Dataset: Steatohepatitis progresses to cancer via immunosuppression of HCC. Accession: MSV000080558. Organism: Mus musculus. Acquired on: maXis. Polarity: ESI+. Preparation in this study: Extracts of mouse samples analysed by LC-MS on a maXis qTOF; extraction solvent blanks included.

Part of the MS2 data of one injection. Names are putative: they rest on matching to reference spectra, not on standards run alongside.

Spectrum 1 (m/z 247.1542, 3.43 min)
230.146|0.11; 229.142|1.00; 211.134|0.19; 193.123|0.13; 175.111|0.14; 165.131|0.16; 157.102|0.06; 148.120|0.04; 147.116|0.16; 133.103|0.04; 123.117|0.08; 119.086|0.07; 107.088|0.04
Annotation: Composition C12H23O5+; not identified further. Another ion of the same compound would help confirm this.
Peaks: 229.142: C12H21O4+; 193.123: C12H17O2+; 175.111: C12H15O+; 157.102: C12H13+; 123.117: C9H15+; 119.086: C9H11+

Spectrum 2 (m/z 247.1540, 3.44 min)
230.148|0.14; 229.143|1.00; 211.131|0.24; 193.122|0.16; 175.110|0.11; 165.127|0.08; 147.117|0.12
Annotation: C12H23O5+; most likely C12H22O5 as [M+H]+. No structure assigned.
Peaks: 229.143: C12H21O4+; 193.122: C12H17O2+; 165.127: C11H17O+; 147.117: C11H15+
Structure candidates for C12H22O5 [M+H]+, most likely first: 3-hydroxydodecanedioic acid, O=C(O)CCCCCCCCC(O)CC(=O)O: 0.30; 6-hydroxydodecanedioic acid, O=C(O)CCCCCC(O)CCCCC(=O)O: 0.05; 5-hydroxydodecanedioic acid, O=C(O)CCCCCCC(O)CCCC(=O)O: 0.05; 4-hydroxydodecanedioic acid, O=C(O)CCCCCCCC(O)CCC(=O)O (in silico): 0.05; other: 0.55

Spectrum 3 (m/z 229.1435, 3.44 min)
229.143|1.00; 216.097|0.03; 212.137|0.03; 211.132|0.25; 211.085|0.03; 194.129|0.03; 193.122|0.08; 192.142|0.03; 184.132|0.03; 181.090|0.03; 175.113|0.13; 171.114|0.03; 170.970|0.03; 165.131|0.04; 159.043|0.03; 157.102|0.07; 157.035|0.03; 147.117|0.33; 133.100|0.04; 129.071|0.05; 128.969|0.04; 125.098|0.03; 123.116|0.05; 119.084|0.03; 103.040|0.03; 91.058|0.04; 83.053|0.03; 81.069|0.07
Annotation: Composition C12H21O4+; not identified further.
Peaks: 229.143: precursor; 211.132: C12H19O3+; 193.122: C12H17O2+; 175.113: C12H15O+; 157.102: C12H13+; 147.117: C11H15+; 123.116: C9H15+

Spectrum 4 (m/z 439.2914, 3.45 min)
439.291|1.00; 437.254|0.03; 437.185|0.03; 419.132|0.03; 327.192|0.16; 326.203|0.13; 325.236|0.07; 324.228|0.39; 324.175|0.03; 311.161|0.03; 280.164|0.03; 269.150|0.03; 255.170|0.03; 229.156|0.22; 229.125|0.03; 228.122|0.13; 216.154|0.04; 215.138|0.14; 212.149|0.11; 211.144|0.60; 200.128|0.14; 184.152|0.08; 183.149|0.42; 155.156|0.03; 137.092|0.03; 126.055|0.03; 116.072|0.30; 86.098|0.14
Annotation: C22H39N4O5+; most likely C22H38N4O5 as [M+H]+. No structure assigned. Class: Polypeptides.
Peaks: 439.291: precursor; 327.192: C16H27N2O5+; 325.236: C17H31N3O3+•; 324.228: C17H30N3O3+; 311.161: C15H23N2O5+; 280.164: C14H22N3O3+; 269.150: C13H21N2O4+; 255.170: C13H23N2O3+; 229.156: C11H21N2O3+; 215.138: C10H19N2O3+; 211.144: C11H19N2O2+; 200.128: C10H18NO3+; 183.149: C10H19N2O+; 137.092: C4H13N2O3+; 126.055: C6H8NO2+; 116.072: C5H10NO2+

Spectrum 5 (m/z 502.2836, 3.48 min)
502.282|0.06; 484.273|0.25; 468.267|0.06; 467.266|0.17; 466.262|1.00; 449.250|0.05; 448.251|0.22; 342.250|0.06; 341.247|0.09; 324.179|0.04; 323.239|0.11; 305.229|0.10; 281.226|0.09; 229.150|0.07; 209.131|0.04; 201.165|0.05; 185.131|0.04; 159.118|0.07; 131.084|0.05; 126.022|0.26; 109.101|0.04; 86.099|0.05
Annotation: C25H44NO7S+; most likely C25H43NO7S as [M+H]+. No structure assigned. Class: Steroids and steroid derivatives.
Peaks: 502.282: precursor; 484.273: C25H42NO6S+; 466.262: C25H40NO5S+; 448.251: C25H38NO4S+; 341.247: C23H33O2+; 324.179: C17H26NO5+; 305.229: C20H33S+; 126.022: C2H8NO3S+; 109.101: C8H13+
Structure candidates for C25H43NO7S [M+H]+, most likely first: CC(CC(=O)NCCS(=O)(=O)O)C1CCC2C3C(O)C(O)C4CC(O)CCC4(C)C3CCC12C (in silico): 0.14; CC(CC(=O)NCCS(=O)(=O)O)C1CCC2C3C(O)CC4CC(O)CCC4(C)C3CC(O)C12C: 0.06; other: 0.80

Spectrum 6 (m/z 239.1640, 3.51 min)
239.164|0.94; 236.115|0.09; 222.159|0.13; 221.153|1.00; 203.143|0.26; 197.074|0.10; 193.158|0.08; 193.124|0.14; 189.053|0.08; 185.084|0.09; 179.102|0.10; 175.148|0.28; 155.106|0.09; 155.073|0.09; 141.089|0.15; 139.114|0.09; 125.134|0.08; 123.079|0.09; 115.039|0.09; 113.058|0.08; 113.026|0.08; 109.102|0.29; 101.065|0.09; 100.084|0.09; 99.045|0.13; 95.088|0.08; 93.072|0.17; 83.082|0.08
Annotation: Composition C14H23O3+; not identified further.
Peaks: 239.164: precursor; 221.153: C14H21O2+; 203.143: C14H19O+; 193.158: C13H21O+; 175.148: C13H19+; 155.106: C9H15O2+; 115.039: C5H7O3+; 109.102: C8H13+; 99.045: C5H7O2+

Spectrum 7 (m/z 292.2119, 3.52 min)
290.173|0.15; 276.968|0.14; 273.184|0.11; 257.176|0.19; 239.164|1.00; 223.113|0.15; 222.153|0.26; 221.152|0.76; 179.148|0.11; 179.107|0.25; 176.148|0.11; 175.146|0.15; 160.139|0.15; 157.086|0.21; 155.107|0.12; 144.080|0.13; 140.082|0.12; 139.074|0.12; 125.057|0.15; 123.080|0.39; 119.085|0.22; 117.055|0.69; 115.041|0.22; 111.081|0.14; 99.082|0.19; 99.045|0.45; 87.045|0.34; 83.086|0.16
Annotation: Composition C14H30NO5+; not identified further.
Peaks: 257.176: C14H25O4+; 239.164: C14H23O3+; 179.107: C11H15O2+; 157.086: C8H13O3+; 155.107: C9H15O2+; 139.074: C8H11O2+; 123.080: C8H11O+; 119.085: C9H11+; 117.055: C5H9O3+; 111.081: C7H11O+; 99.045: C5H7O2+; 83.086: C6H11+

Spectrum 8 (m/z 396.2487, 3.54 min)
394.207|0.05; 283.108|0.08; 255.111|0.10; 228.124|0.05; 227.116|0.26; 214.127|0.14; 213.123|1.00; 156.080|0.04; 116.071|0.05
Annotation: C20H34N3O5+; most likely C20H33N3O5 as [M+H]+. No structure assigned. Class: Polypeptides.
Peaks: 228.124: C11H18NO4+; 227.116: C11H17NO4+•; 213.123: C10H17N2O3+; 116.071: C5H10NO2+
Structure candidates for C20H33N3O5 [M+H]+, most likely first: CCCC(=O)NC(C(=O)N1CCCC1C(=O)N1CCCC1C(=O)O)C(C)CC (in silico): 0.16; other: 0.84

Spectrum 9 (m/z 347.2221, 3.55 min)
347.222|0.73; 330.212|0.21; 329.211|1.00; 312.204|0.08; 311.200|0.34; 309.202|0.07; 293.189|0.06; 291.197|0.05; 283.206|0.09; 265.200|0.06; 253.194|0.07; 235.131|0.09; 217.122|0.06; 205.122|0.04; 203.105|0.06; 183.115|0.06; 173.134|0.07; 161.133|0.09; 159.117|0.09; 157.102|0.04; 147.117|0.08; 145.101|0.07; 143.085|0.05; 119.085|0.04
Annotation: Composition C21H31O4+; not identified further.
Peaks: 347.222: precursor; 329.211: C21H29O3+; 311.200: C21H27O2+; 293.189: C21H25O+; 291.197: C18H27O3+; 283.206: C20H27O+; 253.194: C19H25+; 217.122: C14H17O2+; 205.122: C13H17O2+; 161.133: C12H17+; 159.117: C12H15+; 157.102: C12H13+; 147.117: C11H15+; 145.101: C11H13+; 143.085: C11H11+; 119.085: C9H11+
Structure candidates, most likely first: Tetrahydrocortisone, CC12CCC(O)CC1CCC1C2C(=O)CC2(C)C1CCC2(O)C(=O)CO as [M+H-H2O]+: 0.10; 2beta,21-Dihydroxypregn-4-ene-3,20-dione, CC12CC(O)C(=O)C=C1CCC1C2CCC2(C)C(C(=O)CO)CCC12 as [M+H]+: 0.08; Corticosterone, CC12CCC(=O)C=C1CCC1C2C(O)CC2(C)C(C(=O)CO)CCC12 as [M+H]+: 0.05; other: 0.77

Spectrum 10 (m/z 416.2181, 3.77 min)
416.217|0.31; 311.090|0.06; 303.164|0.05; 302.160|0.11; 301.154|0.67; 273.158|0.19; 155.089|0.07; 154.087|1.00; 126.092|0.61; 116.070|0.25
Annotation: C22H30N3O5+; most likely C22H29N3O5 as [M+H]+. No structure assigned.
Peaks: 416.217: precursor; 301.154: C17H21N2O3+; 273.158: C16H21N2O2+; 154.087: C8H12NO2+; 126.092: C7H12NO+; 116.070: C5H10NO2+

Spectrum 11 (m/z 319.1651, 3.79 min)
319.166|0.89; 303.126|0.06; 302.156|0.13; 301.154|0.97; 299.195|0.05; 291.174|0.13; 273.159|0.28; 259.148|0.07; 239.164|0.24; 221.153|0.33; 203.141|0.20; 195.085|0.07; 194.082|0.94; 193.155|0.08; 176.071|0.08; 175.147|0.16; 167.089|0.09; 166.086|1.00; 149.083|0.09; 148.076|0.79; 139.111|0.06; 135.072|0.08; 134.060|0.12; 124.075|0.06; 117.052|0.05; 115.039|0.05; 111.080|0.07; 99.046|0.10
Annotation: C17H23N2O4+; most likely C17H22N2O4 as [M+H]+. No structure assigned.
Peaks: 319.166: precursor; 301.154: C17H21N2O3+; 273.159: C16H21N2O2+; 221.153: C14H21O2+; 194.082: C10H12NO3+; 176.071: C10H10NO2+; 175.147: C13H19+; 166.086: C9H12NO2+; 148.076: C9H10NO+; 139.111: C9H15O+; 134.060: C8H8NO+; 124.075: C7H10NO+; 115.039: C5H7O3+; 111.080: C7H11O+

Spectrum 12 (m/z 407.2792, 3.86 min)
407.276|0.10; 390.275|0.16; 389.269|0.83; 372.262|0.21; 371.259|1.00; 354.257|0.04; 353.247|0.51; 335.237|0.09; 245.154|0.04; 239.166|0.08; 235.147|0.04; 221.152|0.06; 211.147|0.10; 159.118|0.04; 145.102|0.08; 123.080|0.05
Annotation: Composition C24H39O5+; not identified further. Class: Steroids and steroid derivatives.
Peaks: 407.276: precursor; 389.269: C24H37O4+; 371.259: C24H35O3+; 353.247: C24H33O2+; 335.237: C24H31O+; 245.154: C16H21O2+; 239.166: C14H23O3+; 159.118: C12H15+; 123.080: C8H11O+

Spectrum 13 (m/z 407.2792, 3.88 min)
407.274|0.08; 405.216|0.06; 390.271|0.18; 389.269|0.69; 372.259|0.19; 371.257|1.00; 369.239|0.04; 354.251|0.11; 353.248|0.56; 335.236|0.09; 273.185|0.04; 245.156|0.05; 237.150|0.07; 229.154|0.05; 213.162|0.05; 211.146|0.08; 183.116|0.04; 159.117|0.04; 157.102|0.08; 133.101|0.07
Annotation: Composition C24H39O5+; not identified further. Class: Steroids and steroid derivatives.
Peaks: 389.269: C24H37O4+; 371.257: C24H35O3+; 353.248: C24H33O2+; 335.236: C24H31O+; 273.185: C18H25O2+; 237.150: C14H21O3+; 183.116: C14H15+; 159.117: C12H15+; 157.102: C12H13+; 133.101: C10H13+

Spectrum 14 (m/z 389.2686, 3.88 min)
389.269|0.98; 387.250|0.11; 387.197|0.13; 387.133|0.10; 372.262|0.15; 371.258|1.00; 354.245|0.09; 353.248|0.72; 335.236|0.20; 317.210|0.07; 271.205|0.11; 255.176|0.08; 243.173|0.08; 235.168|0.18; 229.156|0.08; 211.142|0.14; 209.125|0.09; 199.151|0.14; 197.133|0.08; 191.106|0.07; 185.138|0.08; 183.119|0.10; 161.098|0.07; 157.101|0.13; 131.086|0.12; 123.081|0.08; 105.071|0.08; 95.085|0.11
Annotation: Composition C24H37O4+; not identified further. Class: Steroids and steroid derivatives.
Peaks: 389.269: precursor; 371.258: C24H35O3+; 353.248: C24H33O2+; 335.236: C24H31O+; 317.210: C20H29O3+; 271.205: C19H27O+; 243.173: C17H23O+; 235.168: C15H23O2+; 197.133: C15H17+; 157.101: C12H13+; 131.086: C10H11+; 123.081: C8H11O+; 105.071: C8H9+; 95.085: C7H11+
Structure candidates, most likely first: 3,12-Diketocholanic acid, CC(CCC(=O)O)C1CCC2C3CCC4CC(=O)CCC4(C)C3CC(=O)C12C as [M+H]+: 0.25; CC(CCC(=O)O)C1CCC2C3C(O)C(O)C4CC(O)CCC4(C)C3CC(O)C12C as [M+H-2H2O]+: 0.07; 3beta-Hydroxy-11-oxo-5beta-chol-8-en-24-oic Acid, CC(CCC(=O)O)C1CCC2C3=C(C(=O)CC21C)C1(C)CCC(O)CC1CC3 as [M+H]+: 0.04; 3beta,7alpha,12alpha-Trihydroxychol-5-en-24-oic Acid, CC(CCC(=O)O)C1CCC2C3C(O)C=C4CC(O)CCC4(C)C3CC(O)C12C as [M+H-H2O]+: 0.04; other: 0.60

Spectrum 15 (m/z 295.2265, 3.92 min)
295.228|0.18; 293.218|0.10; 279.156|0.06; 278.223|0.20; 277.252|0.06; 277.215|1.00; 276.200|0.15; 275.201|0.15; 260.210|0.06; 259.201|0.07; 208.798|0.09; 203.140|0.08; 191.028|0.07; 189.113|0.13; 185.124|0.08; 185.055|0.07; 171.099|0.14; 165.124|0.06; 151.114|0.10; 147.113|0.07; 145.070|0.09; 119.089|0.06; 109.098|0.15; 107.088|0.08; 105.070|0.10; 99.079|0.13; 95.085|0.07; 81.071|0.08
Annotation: Composition C18H31O3+; not identified further.
Peaks: 295.228: precursor; 278.223: C18H30O2+•; 277.215: C18H29O2+; 105.070: C8H9+; 95.085: C7H11+; 81.071: C6H9+

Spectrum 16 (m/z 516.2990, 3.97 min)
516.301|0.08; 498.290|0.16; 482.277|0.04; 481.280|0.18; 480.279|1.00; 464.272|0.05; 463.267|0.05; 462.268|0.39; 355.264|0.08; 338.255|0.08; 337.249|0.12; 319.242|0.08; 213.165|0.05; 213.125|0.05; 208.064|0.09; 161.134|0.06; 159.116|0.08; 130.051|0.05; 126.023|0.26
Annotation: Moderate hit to taurohyocholic acid, CC(CCC(=O)NCCS(=O)(=O)O)C1CCC2C3C(O)C(O)C4CC(O)CCC4(C)C3CCC12C; C26H45NO7S as [M+H]+. The formula is firmer than the structure. Ambiguous: Taurocholic acid (CC(CCC(=O)NCCS(=O)(=O)O)C1CCC2C3C(O)CC4CC(O)CCC4(C)C3CC(O)C12C) fits too. Class: Steroids and steroid derivatives.
Peaks: 516.301: precursor; 498.290: C26H44NO6S+; 480.279: C26H42NO5S+; 462.268: C26H40NO4S+; 355.264: C24H35O2+; 338.255: C16H36NO6+; 319.242: C24H31+; 126.023: C2H8NO3S+

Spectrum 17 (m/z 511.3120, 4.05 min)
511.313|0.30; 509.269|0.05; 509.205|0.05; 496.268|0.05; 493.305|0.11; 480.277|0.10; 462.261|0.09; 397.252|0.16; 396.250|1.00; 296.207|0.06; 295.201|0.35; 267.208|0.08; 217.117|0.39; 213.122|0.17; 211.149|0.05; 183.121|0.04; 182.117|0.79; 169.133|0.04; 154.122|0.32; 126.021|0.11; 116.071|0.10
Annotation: C25H43N4O7+; most likely C25H42N4O7 as [M+H]+. No structure assigned.
Peaks: 511.313: precursor; 462.261: C24H36N3O6+; 396.250: C20H34N3O5+; 296.207: C13H30NO6+; 295.201: C16H27N2O3+; 267.208: C15H27N2O2+; 217.117: C9H17N2O4+; 211.149: C16H19+; 182.117: C10H16NO2+; 169.133: C9H17N2O+; 154.122: C9H16NO+; 116.071: C5H10NO2+

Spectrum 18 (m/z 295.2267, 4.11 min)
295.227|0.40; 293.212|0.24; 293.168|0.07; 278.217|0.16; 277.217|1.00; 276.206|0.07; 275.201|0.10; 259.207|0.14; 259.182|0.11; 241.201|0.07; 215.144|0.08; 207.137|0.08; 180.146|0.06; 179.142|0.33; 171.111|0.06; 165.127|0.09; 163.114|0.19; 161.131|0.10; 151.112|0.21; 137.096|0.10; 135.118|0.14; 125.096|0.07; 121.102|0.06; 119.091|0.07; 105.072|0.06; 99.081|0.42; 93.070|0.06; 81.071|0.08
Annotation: Composition C18H31O3+; not identified further.
Peaks: 295.227: precursor; 277.217: C18H29O2+; 259.207: C18H27O+; 215.144: C15H19O+; 179.142: C12H19O+; 165.127: C11H17O+; 151.112: C10H15O+; 137.096: C9H13O+; 135.118: C10H15+; 125.096: C8H13O+; 121.102: C9H13+; 99.081: C6H11O+; 93.070: C7H9+

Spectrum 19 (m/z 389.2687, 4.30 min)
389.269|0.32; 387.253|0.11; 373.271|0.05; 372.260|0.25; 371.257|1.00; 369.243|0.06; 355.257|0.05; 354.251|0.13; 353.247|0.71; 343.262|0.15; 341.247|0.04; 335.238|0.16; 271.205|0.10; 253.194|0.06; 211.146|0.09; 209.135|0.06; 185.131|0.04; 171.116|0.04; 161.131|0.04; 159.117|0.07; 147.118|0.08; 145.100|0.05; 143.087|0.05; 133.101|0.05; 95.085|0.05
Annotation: Composition C24H37O4+; not identified further. Class: Steroids and steroid derivatives.
Peaks: 389.269: precursor; 371.257: C24H35O3+; 353.247: C24H33O2+; 343.262: C23H35O2+; 341.247: C23H33O2+; 335.238: C24H31O+; 271.205: C19H27O+; 253.194: C19H25+; 171.116: C13H15+; 159.117: C12H15+; 147.118: C11H15+; 143.087: C11H11+; 133.101: C10H13+; 95.085: C7H11+

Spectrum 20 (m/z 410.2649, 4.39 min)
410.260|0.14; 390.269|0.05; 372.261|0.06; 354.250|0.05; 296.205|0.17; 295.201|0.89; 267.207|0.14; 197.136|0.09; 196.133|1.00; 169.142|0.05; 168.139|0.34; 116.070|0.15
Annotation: C21H36N3O5+; most likely C21H35N3O5 as [M+H]+. No structure assigned. Class: Carboxylic acids and derivatives.
Peaks: 295.201: C16H27N2O3+; 267.207: C15H27N2O2+; 196.133: C11H18NO2+; 168.139: C10H18NO+; 116.070: C5H10NO2+

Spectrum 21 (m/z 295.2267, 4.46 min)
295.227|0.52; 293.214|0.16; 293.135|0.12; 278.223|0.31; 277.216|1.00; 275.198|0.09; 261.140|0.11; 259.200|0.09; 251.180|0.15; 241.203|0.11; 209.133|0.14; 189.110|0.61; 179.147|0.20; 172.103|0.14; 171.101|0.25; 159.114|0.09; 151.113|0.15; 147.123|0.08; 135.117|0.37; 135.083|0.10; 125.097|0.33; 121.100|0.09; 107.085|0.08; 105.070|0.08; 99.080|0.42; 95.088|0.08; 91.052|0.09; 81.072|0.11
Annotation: Composition C18H31O3+; not identified further.
Peaks: 295.227: precursor; 277.216: C18H29O2+; 171.101: C9H15O3+; 135.117: C10H15+; 125.097: C8H13O+; 107.085: C8H11+; 105.070: C8H9+; 99.080: C6H11O+

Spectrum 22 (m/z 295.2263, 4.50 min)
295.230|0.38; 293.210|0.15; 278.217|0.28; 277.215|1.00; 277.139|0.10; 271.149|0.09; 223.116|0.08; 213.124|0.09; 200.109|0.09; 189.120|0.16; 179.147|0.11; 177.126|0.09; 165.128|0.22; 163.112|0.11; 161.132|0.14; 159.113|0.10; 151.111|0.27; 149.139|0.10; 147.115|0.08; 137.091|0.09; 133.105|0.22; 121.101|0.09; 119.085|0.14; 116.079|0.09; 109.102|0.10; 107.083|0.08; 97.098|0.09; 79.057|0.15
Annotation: Composition C18H31O3+; not identified further.
Peaks: 295.230: precursor; 277.215: C18H29O2+; 165.128: C11H17O+; 163.112: C11H15O+; 151.111: C10H15O+; 121.101: C9H13+; 109.102: C8H13+
